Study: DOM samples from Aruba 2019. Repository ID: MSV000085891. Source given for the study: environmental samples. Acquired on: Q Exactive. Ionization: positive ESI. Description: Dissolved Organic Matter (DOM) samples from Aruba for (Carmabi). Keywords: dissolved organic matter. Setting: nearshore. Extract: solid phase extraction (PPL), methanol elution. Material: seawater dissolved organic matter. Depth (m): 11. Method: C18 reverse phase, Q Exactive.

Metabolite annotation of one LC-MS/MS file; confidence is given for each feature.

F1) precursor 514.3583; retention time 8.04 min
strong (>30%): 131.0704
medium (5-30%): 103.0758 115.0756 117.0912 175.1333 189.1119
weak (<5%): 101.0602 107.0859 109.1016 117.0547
Likely formula C24H48O10 ([M+NH4]+, ion C24H52NO10+). Class: Organooxygen compounds. Estimated probability 0.96.
Candidates for C24H48O10 [M+NH4]+, with the chance of each: CC(O)COC(C)COC(C)COC(C)COC(C)COC(C)COC(C)COC(C)C(=O)O (in silico) 0.13; CC(O)COC(C)COC(C)COC(C)COC(C)COC(C)COC(C)COCCC(=O)O 0.10; CC(O)COC(C)COC(C)COC(C)C(=O)OC(C)COC(C)COC(C)COC(C)CO 0.04; none of these 0.73
Fragment ions: 101.0602 C5H9O2+; 103.0758 C5H11O2+; 115.0756 C6H11O2+; 117.0912 C6H13O2+; 131.0704 C6H11O3+; 175.1333 C9H19O3+; 189.1119 C9H17O4+

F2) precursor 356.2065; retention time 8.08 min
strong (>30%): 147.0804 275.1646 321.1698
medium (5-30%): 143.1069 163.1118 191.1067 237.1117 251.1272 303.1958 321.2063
Likely formula C18H26O6 ([M+NH4]+, ion C18H30NO6+). Estimated probability 0.95.
Fragment ions: 143.1069 C8H15O2+; 147.0804 C10H11O+; 163.1118 C11H15O+; 191.1067 C12H15O2+; 237.1117 C13H17O4+; 251.1272 C14H19O4+; 275.1646 C17H23O3+ (CH7NO3 lost); 321.1698 C18H25O5+ (H2O + NH3 lost)

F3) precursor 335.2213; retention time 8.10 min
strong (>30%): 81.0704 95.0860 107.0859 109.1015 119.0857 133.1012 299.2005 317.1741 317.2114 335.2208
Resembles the [M+H]+ spectrum of Verrucarol (CC1=CC2OC3CC(O)C(C)(C2(CO)CC1)C31CO1, m/z 267.1591); the precursor differs by +C5H8. So [M+H]+ of C20H30O4. The link is tentative.
Fragment ions: 81.0704 C6H9+; 95.0860 C7H11+; 107.0859 C8H11+; 109.1015 C8H13+; 119.0857 C9H11+; 133.1012 C10H13+; 299.2005 C20H27O2+ (2 H2O lost); 317.2114 C20H29O3+ (H2O lost); 335.2208 precursor

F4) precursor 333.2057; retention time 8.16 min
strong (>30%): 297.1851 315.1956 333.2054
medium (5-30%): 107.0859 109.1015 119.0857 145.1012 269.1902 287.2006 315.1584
Likely formula C20H28O4 ([M+H]+, ion C20H29O4+). Estimated probability 0.88.
Fragment ions: 107.0859 C8H11+; 109.1015 C8H13+; 119.0857 C9H11+; 145.1012 C11H13+; 269.1902 C19H25O+ (CH2O2 + H2O lost); 287.2006 C19H27O2+ (CH2O2 lost); 297.1851 C20H25O2+ (2 H2O lost); 315.1956 C20H27O3+ (H2O lost); 333.2054 precursor

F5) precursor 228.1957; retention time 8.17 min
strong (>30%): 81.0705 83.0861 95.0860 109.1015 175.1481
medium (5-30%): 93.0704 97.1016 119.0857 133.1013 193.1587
Composition C13H26NO2+; not identified further. Class: Fatty Acyls. Estimated probability 1.00.
Fragment ions: 81.0705 C6H9+; 83.0861 C6H11+; 93.0704 C7H9+; 95.0860 C7H11+; 97.1016 C7H13+; 109.1015 C8H13+; 119.0857 C9H11+; 133.1013 C10H13+ (C3H13NO2 lost); 175.1481 C13H19+ (2 H2O + NH3 lost); 193.1587 C13H21O+ (H2O + NH3 lost)

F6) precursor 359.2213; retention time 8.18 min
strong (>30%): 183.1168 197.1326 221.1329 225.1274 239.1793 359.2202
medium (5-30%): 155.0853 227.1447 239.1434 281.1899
Composition C22H31O4+; not identified further. Estimated probability 1.00.
Fragment ions: 155.0853 C12H11+; 183.1168 C14H15+; 197.1326 C15H17+; 225.1274 C16H17O+; 239.1434 C17H19O+; 239.1793 C18H23+; 281.1899 C20H25O+ (C2H6O3 lost); 359.2202 precursor

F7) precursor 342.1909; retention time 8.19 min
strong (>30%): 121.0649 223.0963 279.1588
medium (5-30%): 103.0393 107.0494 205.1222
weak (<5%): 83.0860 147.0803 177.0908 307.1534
Composition C17H28NO6+; not identified further. Estimated probability 0.98.
Fragment ions: 103.0393 C4H7O3+; 107.0494 C7H7O+; 121.0649 C8H9O+; 205.1222 C13H17O2+; 223.0963 C12H15O4+; 279.1588 C16H23O4+ (CH5NO2 lost)

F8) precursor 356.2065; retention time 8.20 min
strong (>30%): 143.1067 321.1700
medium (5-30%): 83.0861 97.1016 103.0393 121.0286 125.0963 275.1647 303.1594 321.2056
Likely formula C18H26O6 ([M+NH4]+, ion C18H30NO6+). Estimated probability 0.92.
Fragment ions: 83.0861 C6H11+; 97.1016 C7H13+; 103.0393 C4H7O3+; 121.0286 C7H5O2+; 125.0963 C8H13O+; 143.1067 C8H15O2+; 275.1647 C17H23O3+ (CH7NO3 lost); 303.1594 C18H23O4+ (2 H2O + NH3 lost); 321.1700 C18H25O5+ (H2O + NH3 lost)

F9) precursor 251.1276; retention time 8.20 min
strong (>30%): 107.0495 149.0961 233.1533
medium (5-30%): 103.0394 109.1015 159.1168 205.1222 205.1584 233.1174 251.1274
Composition C14H19O4+; not identified further. Estimated probability 0.99.
Fragment ions: 103.0394 C4H7O3+; 107.0495 C7H7O+; 109.1015 C8H13+; 149.0961 C10H13O+; 159.1168 C12H15+ (C2H4O4 lost); 205.1222 C13H17O2+ (CH2O2 lost); 233.1174 C14H17O3+ (H2O lost); 251.1274 precursor

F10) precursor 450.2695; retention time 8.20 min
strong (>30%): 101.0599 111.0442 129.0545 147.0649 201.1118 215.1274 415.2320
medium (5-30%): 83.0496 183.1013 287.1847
Likely formula C21H36O9 ([M+NH4]+, ion C21H40NO9+). Estimated probability 0.98.
Fragment ions: 83.0496 C5H7O+; 101.0599 C5H9O2+; 111.0442 C6H7O2+; 129.0545 C6H9O3+; 147.0649 C6H11O4+; 183.1013 C10H15O3+; 201.1118 C10H17O4+; 215.1274 C11H19O4+

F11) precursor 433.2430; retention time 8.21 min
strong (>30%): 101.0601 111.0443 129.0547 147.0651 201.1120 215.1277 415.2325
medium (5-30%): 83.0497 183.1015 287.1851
Composition C21H37O9+; not identified further. Estimated probability 0.96.
Fragment ions: 83.0497 C5H7O+; 101.0601 C5H9O2+; 111.0443 C6H7O2+; 129.0547 C6H9O3+; 147.0651 C6H11O4+; 183.1015 C10H15O3+; 201.1120 C10H17O4+; 215.1277 C11H19O4+; 287.1851 C15H27O5+; 415.2325 C21H35O8+ (H2O lost)

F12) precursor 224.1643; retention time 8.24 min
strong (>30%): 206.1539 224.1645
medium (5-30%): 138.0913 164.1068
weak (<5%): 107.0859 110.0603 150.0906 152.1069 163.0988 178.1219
Likely formula C13H21NO2 ([M+H]+, ion C13H22NO2+). Estimated probability 0.83.
Fragment ions: 107.0859 C8H11+; 110.0603 C6H8NO+; 138.0913 C8H12NO+ (C5H10O lost); 150.0906 C9H12NO+ (C4H10O lost); 152.1069 C9H14NO+ (C4H8O lost); 164.1068 C10H14NO+ (C3H8O lost); 206.1539 C13H20NO+ (H2O lost); 224.1645 precursor

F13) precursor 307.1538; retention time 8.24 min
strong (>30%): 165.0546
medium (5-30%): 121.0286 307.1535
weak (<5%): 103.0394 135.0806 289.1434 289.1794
Composition C17H23O5+; not identified further. Estimated probability 0.99.
Fragment ions: 121.0286 C7H5O2+; 165.0546 C9H9O3+; 307.1535 precursor

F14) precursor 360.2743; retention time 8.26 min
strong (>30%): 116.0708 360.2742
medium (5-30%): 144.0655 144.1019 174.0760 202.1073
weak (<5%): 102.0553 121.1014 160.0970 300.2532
Composition C19H38NO5+; not identified further. Class: Carboxylic acids and derivatives. Estimated probability 1.00.
Candidates for C19H37NO5 [M+H]+, with the chance of each: 3-[2-carboxyethyl(3-decoxypropyl)amino]propanoic acid, CCCCCCCCCCOCCCN(CCC(=O)O)CCC(=O)O 0.30; CC(C)CCCCCCCOCCCN(CCC(=O)O)CCC(=O)O 0.15; none of these 0.55
Fragment ions: 102.0553 C4H8NO2+; 116.0708 C5H10NO2+; 144.0655 C6H10NO3+; 144.1019 C7H14NO2+; 174.0760 C7H12NO4+; 202.1073 C9H16NO4+; 300.2532 C17H34NO3+ (C2H4O2 lost); 360.2742 precursor

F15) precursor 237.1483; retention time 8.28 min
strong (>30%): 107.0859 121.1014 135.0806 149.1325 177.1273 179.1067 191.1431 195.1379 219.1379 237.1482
Likely formula C14H20O3 ([M+H]+, ion C14H21O3+). Estimated probability 0.82.
Candidates for C14H20O3 [M+H]+, with the chance of each: CC(=O)C=C(C)C12OOC(C=C1C)CC2(C)C 0.14; none of these 0.86
Fragment ions: 107.0859 C8H11+; 121.1014 C9H13+; 135.0806 C9H11O+; 149.1325 C11H17+ (C3H4O3 lost); 177.1273 C12H17O+ (C2H4O2 lost); 179.1067 C11H15O2+ (C3H6O lost); 191.1431 C13H19O+ (CH2O2 lost); 195.1379 C12H19O2+ (C2H2O lost); 219.1379 C14H19O2+ (H2O lost); 237.1482 precursor

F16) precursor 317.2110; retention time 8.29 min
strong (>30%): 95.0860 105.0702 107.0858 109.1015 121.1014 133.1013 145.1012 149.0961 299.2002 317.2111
Composition C20H29O3+; not identified further. Estimated probability 1.00.
Fragment ions: 95.0860 C7H11+; 105.0702 C8H9+; 107.0858 C8H11+; 109.1015 C8H13+; 121.1014 C9H13+; 133.1013 C10H13+; 145.1012 C11H13+; 149.0961 C10H13O+; 299.2002 C20H27O2+ (H2O lost); 317.2111 precursor

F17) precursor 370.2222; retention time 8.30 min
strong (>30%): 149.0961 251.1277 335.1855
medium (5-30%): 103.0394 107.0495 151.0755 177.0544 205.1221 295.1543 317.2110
Composition C19H32NO6+; not identified further. Estimated probability 0.90.
Fragment ions: 103.0394 C4H7O3+; 107.0495 C7H7O+; 149.0961 C10H13O+; 151.0755 C9H11O2+; 177.0544 C10H9O3+; 205.1221 C13H17O2+; 251.1277 C14H19O4+; 295.1543 C16H23O5+ (C3H9NO lost); 335.1855 C19H27O5+ (H2O + NH3 lost)

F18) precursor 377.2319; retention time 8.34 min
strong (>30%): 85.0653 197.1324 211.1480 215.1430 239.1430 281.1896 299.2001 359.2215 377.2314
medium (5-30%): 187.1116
Composition C22H33O5+; not identified further. Estimated probability 1.00.
Fragment ions: 85.0653 C5H9O+; 187.1116 C13H15O+; 197.1324 C15H17+; 211.1480 C16H19+; 215.1430 C15H19O+; 281.1896 C20H25O+ (C2H8O4 lost); 299.2001 C20H27O2+ (C2H6O3 lost); 359.2215 C22H31O4+ (H2O lost); 377.2314 precursor

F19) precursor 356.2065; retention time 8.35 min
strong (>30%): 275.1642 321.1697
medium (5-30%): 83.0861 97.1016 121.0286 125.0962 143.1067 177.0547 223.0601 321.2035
Likely formula C18H26O6 ([M+NH4]+, ion C18H30NO6+). Estimated probability 0.94.
Fragment ions: 83.0861 C6H11+; 97.1016 C7H13+; 121.0286 C7H5O2+; 125.0962 C8H13O+; 143.1067 C8H15O2+; 177.0547 C10H9O3+; 275.1642 C17H23O3+ (CH7NO3 lost); 321.1697 C18H25O5+ (H2O + NH3 lost)

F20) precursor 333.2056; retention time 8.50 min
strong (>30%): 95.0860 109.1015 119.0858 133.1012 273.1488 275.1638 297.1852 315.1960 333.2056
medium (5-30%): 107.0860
Likely formula C20H28O4 ([M+H]+, ion C20H29O4+). Estimated probability 0.72.
Fragment ions: 95.0860 C7H11+; 107.0860 C8H11+; 109.1015 C8H13+; 119.0858 C9H11+; 133.1012 C10H13+; 273.1488 C17H21O3+ (C3H8O lost); 275.1638 C17H23O3+ (C3H6O lost); 297.1852 C20H25O2+ (2 H2O lost); 315.1960 C20H27O3+ (H2O lost); 333.2056 precursor

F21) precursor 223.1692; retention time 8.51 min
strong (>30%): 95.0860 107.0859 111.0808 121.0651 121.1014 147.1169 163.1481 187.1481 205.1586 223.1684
Composition C14H23O2+; not identified further. Estimated probability 1.00.
Fragment ions: 95.0860 C7H11+; 107.0859 C8H11+; 111.0808 C7H11O+; 121.0651 C8H9O+; 121.1014 C9H13+; 147.1169 C11H15+ (C3H8O2 lost); 163.1481 C12H19+ (C2H4O2 lost); 187.1481 C14H19+ (2 H2O lost); 205.1586 C14H21O+ (H2O lost); 223.1684 precursor

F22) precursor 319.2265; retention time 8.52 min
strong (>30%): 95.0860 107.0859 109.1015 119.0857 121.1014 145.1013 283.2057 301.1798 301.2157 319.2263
Composition C20H31O3+; not identified further. Estimated probability 1.00.
Fragment ions: 95.0860 C7H11+; 107.0859 C8H11+; 109.1015 C8H13+; 119.0857 C9H11+; 121.1014 C9H13+; 145.1013 C11H13+; 283.2057 C20H27O+ (2 H2O lost); 301.2157 C20H29O2+ (H2O lost); 319.2263 precursor

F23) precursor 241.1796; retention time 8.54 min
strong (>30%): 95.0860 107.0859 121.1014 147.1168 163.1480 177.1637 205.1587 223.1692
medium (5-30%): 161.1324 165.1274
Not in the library, but it fragments like FA 18:2;O offset by -56.0626 = -C4H8. Ion C14H25O3+, neutral C14H24O3. Probably C4H8 fewer (shorter chain); the site is not known. The scaffold is a hypothesis.
Fragment ions: 95.0860 C7H11+; 107.0859 C8H11+; 121.1014 C9H13+; 147.1168 C11H15+ (C3H10O3 lost); 161.1324 C12H17+ (C2H8O3 lost); 163.1480 C12H19+ (C2H6O3 lost); 165.1274 C11H17O+ (C3H8O2 lost); 177.1637 C13H21+ (CH2O2 + H2O lost); 205.1587 C14H21O+ (2 H2O lost); 223.1692 C14H23O2+ (H2O lost)

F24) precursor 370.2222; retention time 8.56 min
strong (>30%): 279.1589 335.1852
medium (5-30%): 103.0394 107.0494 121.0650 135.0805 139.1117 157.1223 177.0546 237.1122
Likely formula C19H28O6 ([M+NH4]+, ion C19H32NO6+). Estimated probability 0.92.
Fragment ions: 103.0394 C4H7O3+; 107.0494 C7H7O+; 121.0650 C8H9O+; 135.0805 C9H11O+; 139.1117 C9H15O+; 157.1223 C9H17O2+; 177.0546 C10H9O3+; 237.1122 C13H17O4+; 279.1589 C16H23O4+ (C3H9NO2 lost); 335.1852 C19H27O5+ (H2O + NH3 lost)

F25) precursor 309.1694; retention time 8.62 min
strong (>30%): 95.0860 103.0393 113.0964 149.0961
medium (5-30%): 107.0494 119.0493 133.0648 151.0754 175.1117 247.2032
Ion formula probably C17H25O5+. Estimated probability 0.85.
Fragment ions: 95.0860 C7H11+; 103.0393 C4H7O3+; 107.0494 C7H7O+; 113.0964 C7H13O+; 119.0493 C8H7O+; 133.0648 C9H9O+; 149.0961 C10H13O+; 151.0754 C9H11O2+; 175.1117 C12H15O+

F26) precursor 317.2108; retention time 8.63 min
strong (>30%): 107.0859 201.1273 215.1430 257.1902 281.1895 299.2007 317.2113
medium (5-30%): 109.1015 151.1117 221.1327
Composition C20H29O3+; not identified further. Estimated probability 1.00.
Fragment ions: 107.0859 C8H11+; 109.1015 C8H13+; 151.1117 C10H15O+; 201.1273 C14H17O+; 215.1430 C15H19O+; 221.1327 C17H17+ (C3H12O3 lost); 257.1902 C18H25O+ (C2H4O2 lost); 281.1895 C20H25O+ (2 H2O lost); 299.2007 C20H27O2+ (H2O lost); 317.2113 precursor

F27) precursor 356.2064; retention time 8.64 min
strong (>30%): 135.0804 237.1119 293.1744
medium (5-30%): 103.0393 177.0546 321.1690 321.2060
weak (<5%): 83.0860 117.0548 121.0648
Likely formula C18H26O6 ([M+NH4]+, ion C18H30NO6+). Estimated probability 0.92.
Fragment ions: 103.0393 C4H7O3+; 117.0548 C5H9O3+; 121.0648 C8H9O+; 135.0804 C9H11O+; 177.0546 C10H9O3+; 237.1119 C13H17O4+; 293.1744 C17H25O4+ (CH5NO2 lost)

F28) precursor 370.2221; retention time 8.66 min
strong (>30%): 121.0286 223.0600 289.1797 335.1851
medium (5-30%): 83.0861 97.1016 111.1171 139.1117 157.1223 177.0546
Likely formula C19H28O6 ([M+NH4]+, ion C19H32NO6+). Estimated probability 0.96.
Fragment ions: 83.0861 C6H11+; 97.1016 C7H13+; 111.1171 C8H15+; 121.0286 C7H5O2+; 139.1117 C9H15O+; 157.1223 C9H17O2+; 177.0546 C10H9O3+; 289.1797 C18H25O3+ (CH7NO3 lost); 335.1851 C19H27O5+ (H2O + NH3 lost)

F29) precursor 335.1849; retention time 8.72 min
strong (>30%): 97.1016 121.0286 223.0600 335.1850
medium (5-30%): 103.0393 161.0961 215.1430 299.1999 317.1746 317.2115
Composition C19H27O5+; not identified further. Estimated probability 0.97.
Fragment ions: 97.1016 C7H13+; 103.0393 C4H7O3+; 121.0286 C7H5O2+; 161.0961 C11H13O+; 215.1430 C15H19O+; 223.0600 C11H11O5+; 317.1746 C19H25O4+ (H2O lost); 335.1850 precursor

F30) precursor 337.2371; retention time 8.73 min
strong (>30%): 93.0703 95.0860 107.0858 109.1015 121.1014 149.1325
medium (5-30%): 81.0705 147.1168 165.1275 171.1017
Composition C20H33O4+; not identified further. Estimated probability 1.00.
Fragment ions: 81.0705 C6H9+; 93.0703 C7H9+; 95.0860 C7H11+; 107.0858 C8H11+; 109.1015 C8H13+; 121.1014 C9H13+; 147.1168 C11H15+; 149.1325 C11H17+; 165.1275 C11H17O+; 171.1017 C9H15O3+

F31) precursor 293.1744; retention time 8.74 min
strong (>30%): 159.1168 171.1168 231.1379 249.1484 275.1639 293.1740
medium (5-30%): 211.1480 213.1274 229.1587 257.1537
Composition C17H25O4+; not identified further. Estimated probability 0.99.
Fragment ions: 159.1168 C12H15+; 171.1168 C13H15+; 211.1480 C16H19+ (CH6O4 lost); 213.1274 C15H17O+ (C2H8O3 lost); 229.1587 C16H21O+ (CH2O2 + H2O lost); 231.1379 C15H19O2+ (C2H6O2 lost); 249.1484 C15H21O3+ (C2H4O lost); 257.1537 C17H21O2+ (2 H2O lost); 275.1639 C17H23O3+ (H2O lost); 293.1740 precursor

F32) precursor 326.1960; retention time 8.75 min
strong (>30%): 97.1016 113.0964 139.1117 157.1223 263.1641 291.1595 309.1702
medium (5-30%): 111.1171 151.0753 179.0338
Likely formula C17H24O5 ([M+NH4]+, ion C17H28NO5+). Estimated probability 0.93.
Fragment ions: 97.1016 C7H13+; 111.1171 C8H15+; 113.0964 C7H13O+; 139.1117 C9H15O+; 151.0753 C9H11O2+; 157.1223 C9H17O2+; 179.0338 C9H7O4+; 263.1641 C16H23O3+ (CH5NO2 lost); 291.1595 C17H23O4+ (H2O + NH3 lost); 309.1702 C17H25O5+ (NH3 lost)

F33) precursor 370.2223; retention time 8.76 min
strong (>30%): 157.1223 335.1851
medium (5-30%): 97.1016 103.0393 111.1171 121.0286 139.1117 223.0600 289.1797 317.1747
Likely formula C19H28O6 ([M+NH4]+, ion C19H32NO6+). Estimated probability 0.97.
Fragment ions: 97.1016 C7H13+; 103.0393 C4H7O3+; 111.1171 C8H15+; 121.0286 C7H5O2+; 139.1117 C9H15O+; 157.1223 C9H17O2+; 289.1797 C18H25O3+ (CH7NO3 lost); 317.1747 C19H25O4+ (2 H2O + NH3 lost); 335.1851 C19H27O5+ (H2O + NH3 lost)

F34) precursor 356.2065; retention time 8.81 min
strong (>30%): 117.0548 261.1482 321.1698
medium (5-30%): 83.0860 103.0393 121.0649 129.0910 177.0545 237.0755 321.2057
Likely formula C18H26O6 ([M+NH4]+, ion C18H30NO6+). Estimated probability 0.97.
Fragment ions: 83.0860 C6H11+; 103.0393 C4H7O3+; 117.0548 C5H9O3+; 121.0649 C8H9O+; 129.0910 C7H13O2+; 177.0545 C10H9O3+; 261.1482 C16H21O3+ (C2H9NO3 lost); 321.1698 C18H25O5+ (H2O + NH3 lost)

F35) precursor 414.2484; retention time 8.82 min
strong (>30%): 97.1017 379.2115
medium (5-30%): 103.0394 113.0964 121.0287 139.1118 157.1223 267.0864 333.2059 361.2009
Likely formula C21H32O7 ([M+NH4]+, ion C21H36NO7+). Estimated probability 0.99.
Fragment ions: 97.1017 C7H13+; 103.0394 C4H7O3+; 113.0964 C7H13O+; 121.0287 C7H5O2+; 139.1118 C9H15O+; 157.1223 C9H17O2+; 333.2059 C20H29O4+ (CH7NO3 lost); 361.2009 C21H29O5+ (2 H2O + NH3 lost); 379.2115 C21H31O6+ (H2O + NH3 lost)

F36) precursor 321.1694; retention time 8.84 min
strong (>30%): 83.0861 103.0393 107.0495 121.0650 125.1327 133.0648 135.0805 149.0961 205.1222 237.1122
Composition C18H25O5+; not identified further. Estimated probability 0.97.
Fragment ions: 83.0861 C6H11+; 103.0393 C4H7O3+; 107.0495 C7H7O+; 121.0650 C8H9O+; 125.1327 C9H17+; 133.0648 C9H9O+; 135.0805 C9H11O+; 149.0961 C10H13O+; 205.1222 C13H17O2+; 237.1122 C13H17O4+ (C5H8O lost)

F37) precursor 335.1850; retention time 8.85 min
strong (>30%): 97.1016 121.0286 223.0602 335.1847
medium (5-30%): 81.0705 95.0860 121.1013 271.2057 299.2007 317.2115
Composition C19H27O5+; not identified further. Estimated probability 0.97.
Fragment ions: 81.0705 C6H9+; 95.0860 C7H11+; 97.1016 C7H13+; 121.0286 C7H5O2+; 121.1013 C9H13+; 223.0602 C11H11O5+; 335.1847 precursor

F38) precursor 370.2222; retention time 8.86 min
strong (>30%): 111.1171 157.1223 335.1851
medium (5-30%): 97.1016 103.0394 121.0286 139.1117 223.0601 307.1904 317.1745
Likely formula C19H28O6 ([M+NH4]+, ion C19H32NO6+). Estimated probability 0.96.
Fragment ions: 97.1016 C7H13+; 103.0394 C4H7O3+; 111.1171 C8H15+; 121.0286 C7H5O2+; 139.1117 C9H15O+; 157.1223 C9H17O2+; 307.1904 C18H27O4+ (CH5NO2 lost); 317.1745 C19H25O4+ (2 H2O + NH3 lost); 335.1851 C19H27O5+ (H2O + NH3 lost)
